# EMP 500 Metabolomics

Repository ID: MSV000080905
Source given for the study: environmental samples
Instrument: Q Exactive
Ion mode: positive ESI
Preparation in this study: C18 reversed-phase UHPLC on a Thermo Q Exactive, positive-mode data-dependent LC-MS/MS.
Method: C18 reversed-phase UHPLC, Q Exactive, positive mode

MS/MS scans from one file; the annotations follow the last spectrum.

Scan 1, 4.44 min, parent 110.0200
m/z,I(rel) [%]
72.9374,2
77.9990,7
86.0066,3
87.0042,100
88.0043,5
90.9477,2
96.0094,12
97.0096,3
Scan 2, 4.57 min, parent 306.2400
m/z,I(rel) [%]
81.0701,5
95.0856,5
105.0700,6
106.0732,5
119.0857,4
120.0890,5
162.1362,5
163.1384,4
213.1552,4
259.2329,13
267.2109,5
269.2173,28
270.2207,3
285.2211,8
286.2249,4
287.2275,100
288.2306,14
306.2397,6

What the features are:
1 (110.0200): No annotation.
2 (306.2400): Not annotated.
